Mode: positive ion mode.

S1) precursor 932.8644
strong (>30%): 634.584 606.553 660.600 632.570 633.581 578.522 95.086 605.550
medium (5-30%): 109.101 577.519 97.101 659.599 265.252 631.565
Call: triacylglycerol; TG 56:2; C59H110O6; [M+NH4]+. Eluted at 4323 s.
Annotated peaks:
659.599 C43H79O4+
633.581 C41H77O4+
631.565 C41H75O4+
605.550 C39H73O4+
577.519 C37H69O4+
265.252 C18H33O+
109.101 C8H13+
97.101 C7H13+
95.086 C7H11+

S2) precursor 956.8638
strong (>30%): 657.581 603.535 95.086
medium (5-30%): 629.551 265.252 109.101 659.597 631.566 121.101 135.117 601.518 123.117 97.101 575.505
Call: Level 3: TG 58:4 | C61H110O6 | [M+NH4]+. Only the total of carbons and double bonds is known. Eluted at 4290 s.
Annotated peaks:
659.597 C43H79O4+
657.581 C43H77O4+
631.566 C41H75O4+
629.551 C41H73O4+
603.535 C39H71O4+
601.518 C39H69O4+
575.505 C37H67O4+
265.252 C18H33O+
135.117 C10H15+
123.117 C9H15+
121.101 C9H13+
109.101 C8H13+
97.101 C7H13+
95.086 C7H11+

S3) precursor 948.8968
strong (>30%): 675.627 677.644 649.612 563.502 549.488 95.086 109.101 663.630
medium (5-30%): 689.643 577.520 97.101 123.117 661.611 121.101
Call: [M+NH4]+ of TG 57:1, C60H114O6 (rule-based lipid annotation). Eluted at 4382 s.
Annotated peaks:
689.643 C45H85O4+
677.644 C44H85O4+
675.627 C44H83O4+
663.630 C43H83O4+
661.611 C43H81O4+
649.612 C42H81O4+
577.520 C37H69O4+
563.502 C36H67O4+
549.488 C35H65O4+
123.117 C9H15+
121.101 C9H13+
109.101 C8H13+
97.101 C7H13+
95.086 C7H11+

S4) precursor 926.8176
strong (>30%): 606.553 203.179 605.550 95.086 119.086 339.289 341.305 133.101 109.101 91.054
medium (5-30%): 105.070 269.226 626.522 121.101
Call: [M+NH4]+ of TG 56:5, C59H104O6 (rule-based lipid annotation). Eluted at 4243 s.
Annotated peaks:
605.550 C39H73O4+
341.305 C21H41O3+
339.289 C21H39O3+
269.226 C20H29+
203.179 C15H23+
133.101 C10H13+
121.101 C9H13+
119.086 C9H11+
109.101 C8H13+
105.070 C8H9+
95.086 C7H11+
91.054 C7H7+

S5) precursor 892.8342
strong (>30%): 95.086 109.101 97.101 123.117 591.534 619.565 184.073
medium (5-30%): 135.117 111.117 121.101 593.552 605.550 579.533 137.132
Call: triacylglycerol; TG 53:1; C56H106O6; [M+NH4]+. Eluted at 4304 s.
Annotated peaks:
619.565 C40H75O4+
605.550 C39H73O4+
593.552 C38H73O4+
591.534 C38H71O4+
579.533 C37H71O4+
137.132 C10H17+
135.117 C10H15+
123.117 C9H15+
121.101 C9H13+
111.117 C8H15+
109.101 C8H13+
97.101 C7H13+
95.086 C7H11+

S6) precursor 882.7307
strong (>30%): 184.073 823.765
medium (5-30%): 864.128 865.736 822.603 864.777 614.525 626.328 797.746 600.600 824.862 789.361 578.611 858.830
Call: Lipid: PC O-44:3 (C52H100NO7P, [M+H]+). Eluted at 5017 s.
Annotated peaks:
614.525 C36H73NO4P+
184.073 C5H15NO4P+

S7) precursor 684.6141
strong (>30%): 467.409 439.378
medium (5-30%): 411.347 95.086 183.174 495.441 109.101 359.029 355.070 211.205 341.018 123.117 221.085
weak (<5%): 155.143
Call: Level 3: TG 38:0 | C41H78O6 | [M+NH4]+. Only the total of carbons and double bonds is known. Eluted at 3903 s.
Annotated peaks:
495.441 C31H59O4+
467.409 C29H55O4+
439.378 C27H51O4+
411.347 C25H47O4+
211.205 C14H27O+
183.174 C12H23O+
155.143 C10H19O+
123.117 C9H15+
109.101 C8H13+
95.086 C7H11+

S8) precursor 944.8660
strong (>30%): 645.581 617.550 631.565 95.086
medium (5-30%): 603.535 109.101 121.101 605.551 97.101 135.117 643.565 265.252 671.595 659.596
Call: [M+NH4]+ of TG 57:3, C60H110O6 (rule-based lipid annotation). Eluted at 4312 s.
Annotated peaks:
671.595 C44H79O4+
659.596 C43H79O4+
645.581 C42H77O4+
643.565 C42H75O4+
631.565 C41H75O4+
617.550 C40H73O4+
605.551 C39H73O4+
603.535 C39H71O4+
265.252 C18H33O+
135.117 C10H15+
121.101 C9H13+
109.101 C8H13+
97.101 C7H13+
95.086 C7H11+

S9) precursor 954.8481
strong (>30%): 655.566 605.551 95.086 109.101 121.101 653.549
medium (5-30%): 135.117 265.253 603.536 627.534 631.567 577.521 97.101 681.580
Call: Lipid: TG 58:5 (C61H108O6, [M+NH4]+). Eluted at 4266 s.
Annotated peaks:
681.580 C45H77O4+
655.566 C43H75O4+
653.549 C43H73O4+
631.567 C41H75O4+
627.534 C41H71O4+
605.551 C39H73O4+
603.536 C39H71O4+
577.521 C37H69O4+
265.253 C18H33O+
135.117 C10H15+
121.101 C9H13+
109.101 C8H13+
97.101 C7H13+
95.086 C7H11+

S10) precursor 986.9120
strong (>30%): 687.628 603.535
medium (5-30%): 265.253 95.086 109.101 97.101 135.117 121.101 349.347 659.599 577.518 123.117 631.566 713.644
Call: Level 3: TG 60:3 | C63H116O6 | [M+NH4]+. Eluted at 4359 s.
Annotated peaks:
713.644 C47H85O4+
687.628 C45H83O4+
659.599 C43H79O4+
631.566 C41H75O4+
603.535 C39H71O4+
577.518 C37H69O4+
349.347 C24H45O+
265.253 C18H33O+
135.117 C10H15+
123.117 C9H15+
121.101 C9H13+
109.101 C8H13+
97.101 C7H13+
95.086 C7H11+

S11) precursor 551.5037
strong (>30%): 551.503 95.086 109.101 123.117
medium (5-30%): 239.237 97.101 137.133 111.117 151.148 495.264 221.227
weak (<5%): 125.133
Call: The ion is C35H67O4+. Likely class: Glycerolipids. Eluted at 4244 s.
Annotated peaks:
551.503 C35H67O4+ (precursor)
239.237 C16H31O+
221.227 C16H29+
151.148 C11H19+
137.133 C10H17+
125.133 C9H17+
123.117 C9H15+
111.117 C8H15+
109.101 C8H13+
97.101 C7H13+
95.086 C7H11+

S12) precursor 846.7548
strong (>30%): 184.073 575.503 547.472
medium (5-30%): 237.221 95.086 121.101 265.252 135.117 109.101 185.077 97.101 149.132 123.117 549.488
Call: Lipid: TG 50:3 (C53H96O6, [M+NH4]+). Eluted at 4141 s.
Annotated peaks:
575.503 C37H67O4+
549.488 C35H65O4+
547.472 C35H63O4+
265.252 C18H33O+
237.221 C16H29O+
149.132 C11H17+
135.117 C10H15+
123.117 C9H15+
121.101 C9H13+
109.101 C8H13+
97.101 C7H13+
95.086 C7H11+

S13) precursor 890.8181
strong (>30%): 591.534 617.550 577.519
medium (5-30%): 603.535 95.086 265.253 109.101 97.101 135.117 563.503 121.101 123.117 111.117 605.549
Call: [M+NH4]+ of TG 53:2, C56H104O6 (rule-based lipid annotation). Eluted at 4259 s.
Annotated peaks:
617.550 C40H73O4+
605.549 C39H73O4+
603.535 C39H71O4+
591.534 C38H71O4+
577.519 C37H69O4+
563.503 C36H67O4+
265.253 C18H33O+
135.117 C10H15+
123.117 C9H15+
121.101 C9H13+
111.117 C8H15+
109.101 C8H13+
97.101 C7H13+
95.086 C7H11+

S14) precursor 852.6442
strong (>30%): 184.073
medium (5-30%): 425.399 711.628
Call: The ion is best explained as C49H91NO8P+. Eluted at 3813 s.
Annotated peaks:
711.628 C47H83O4+
425.399 C27H53O3+
184.073 C5H15NO4P+

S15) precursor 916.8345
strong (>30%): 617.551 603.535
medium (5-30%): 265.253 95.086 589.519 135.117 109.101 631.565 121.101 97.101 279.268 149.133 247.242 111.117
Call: Level 3: TG 55:3 | C58H106O6 | [M+NH4]+. Eluted at 4265 s.
Annotated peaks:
631.565 C41H75O4+
617.551 C40H73O4+
603.535 C39H71O4+
589.519 C38H69O4+
279.268 C19H35O+
265.253 C18H33O+
247.242 C18H31+
149.133 C11H17+
135.117 C10H15+
121.101 C9H13+
111.117 C8H15+
109.101 C8H13+
97.101 C7H13+
95.086 C7H11+

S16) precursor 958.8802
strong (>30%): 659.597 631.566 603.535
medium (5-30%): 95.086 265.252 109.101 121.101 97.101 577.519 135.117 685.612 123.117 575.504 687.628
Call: Lipid: TG 58:3 (C61H112O6, [M+NH4]+). Eluted at 4323 s.
Annotated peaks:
687.628 C45H83O4+
685.612 C45H81O4+
659.597 C43H79O4+
631.566 C41H75O4+
603.535 C39H71O4+
577.519 C37H69O4+
575.504 C37H67O4+
265.252 C18H33O+
135.117 C10H15+
123.117 C9H15+
121.101 C9H13+
109.101 C8H13+
97.101 C7H13+
95.086 C7H11+

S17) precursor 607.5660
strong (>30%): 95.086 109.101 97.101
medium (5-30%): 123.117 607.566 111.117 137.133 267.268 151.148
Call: The ion is C39H75O4+. Likely class: Glycerolipids. Eluted at 3848 s.
Annotated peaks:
607.566 C39H75O4+ (precursor)
267.268 C18H35O+
151.148 C11H19+
137.133 C10H17+
123.117 C9H15+
111.117 C8H15+
109.101 C8H13+
97.101 C7H13+
95.086 C7H11+

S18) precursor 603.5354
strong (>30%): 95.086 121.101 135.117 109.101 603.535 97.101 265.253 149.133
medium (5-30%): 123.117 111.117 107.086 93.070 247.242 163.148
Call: The ion is C39H71O4+. Likely class: Glycerolipids. Eluted at 4245 s.
Annotated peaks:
603.535 C39H71O4+ (precursor)
265.253 C18H33O+
247.242 C18H31+
163.148 C12H19+
149.133 C11H17+
135.117 C10H15+
123.117 C9H15+
121.101 C9H13+
111.117 C8H15+
109.101 C8H13+
107.086 C8H11+
97.101 C7H13+
95.086 C7H11+
93.070 C7H9+

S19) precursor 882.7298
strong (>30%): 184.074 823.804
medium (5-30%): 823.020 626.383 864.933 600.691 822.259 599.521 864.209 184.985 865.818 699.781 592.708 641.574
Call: [M+H]+ of PC O-44:3, C52H100NO7P (rule-based lipid annotation). Eluted at 4752 s.
Annotated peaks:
184.985 C3H6O7P+
184.074 C5H15NO4P+

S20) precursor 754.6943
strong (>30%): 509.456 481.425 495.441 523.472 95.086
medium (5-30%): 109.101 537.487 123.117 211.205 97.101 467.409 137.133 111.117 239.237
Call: triacylglycerol; TG 43:0; C46H88O6; [M+NH4]+. Only the total of carbons and double bonds is known. Eluted at 4093 s.
Annotated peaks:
537.487 C34H65O4+
523.472 C33H63O4+
509.456 C32H61O4+
495.441 C31H59O4+
481.425 C30H57O4+
467.409 C29H55O4+
239.237 C16H31O+
211.205 C14H27O+
137.133 C10H17+
123.117 C9H15+
111.117 C8H15+
109.101 C8H13+
97.101 C7H13+
95.086 C7H11+

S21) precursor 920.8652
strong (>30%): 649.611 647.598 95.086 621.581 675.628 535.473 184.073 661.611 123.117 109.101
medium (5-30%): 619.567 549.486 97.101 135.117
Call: triacylglycerol; TG 55:1; C58H110O6; [M+NH4]+. Eluted at 4351 s.
Annotated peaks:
675.628 C44H83O4+
661.611 C43H81O4+
649.611 C42H81O4+
647.598 C42H79O4+
621.581 C40H77O4+
619.567 C40H75O4+
549.486 C35H65O4+
535.473 C34H63O4+
135.117 C10H15+
123.117 C9H15+
109.101 C8H13+
97.101 C7H13+
95.086 C7H11+

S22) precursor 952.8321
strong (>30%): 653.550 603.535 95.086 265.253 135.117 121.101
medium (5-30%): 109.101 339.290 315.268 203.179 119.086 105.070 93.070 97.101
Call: Level 3: TG 58:6 | C61H106O6 | [M+NH4]+. Eluted at 4230 s.
Annotated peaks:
653.550 C43H73O4+
603.535 C39H71O4+
339.290 C21H39O3+
315.268 C22H35O+
265.253 C18H33O+
203.179 C15H23+
135.117 C10H15+
121.101 C9H13+
119.086 C9H11+
109.101 C8H13+
105.070 C8H9+
97.101 C7H13+
95.086 C7H11+
93.070 C7H9+

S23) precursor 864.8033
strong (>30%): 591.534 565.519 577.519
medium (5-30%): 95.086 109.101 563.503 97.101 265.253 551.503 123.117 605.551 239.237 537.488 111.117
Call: Lipid: TG 51:1 (C54H102O6, [M+NH4]+). Eluted at 4256 s.
Annotated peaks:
605.551 C39H73O4+
591.534 C38H71O4+
577.519 C37H69O4+
565.519 C36H69O4+
563.503 C36H67O4+
551.503 C35H67O4+
537.488 C34H65O4+
265.253 C18H33O+
239.237 C16H31O+
123.117 C9H15+
111.117 C8H15+
109.101 C8H13+
97.101 C7H13+
95.086 C7H11+

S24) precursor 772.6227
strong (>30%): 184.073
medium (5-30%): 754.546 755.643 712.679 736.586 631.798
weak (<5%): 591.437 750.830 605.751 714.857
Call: [M+H]+ of PC O-36:2, C44H86NO7P (rule-based lipid annotation). Only the total of carbons and double bonds is known. Eluted at 4583 s.
Annotated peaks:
591.437 C32H64O7P+
184.073 C5H15NO4P+

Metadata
Sample origin: Homo sapiens
Acquired on: LTQ Orbitrap Velos
Run details: extract: MPLEx chloroform/methanol, organic phase (lipids); method: lipidomics LC-MS/MS, positive mode, C18 column, LTQ Orbitrap Velos; treatment: mock infection; material: cultured lung cells, lipid extract; time: 0 h; strain: Calu-3
Dataset: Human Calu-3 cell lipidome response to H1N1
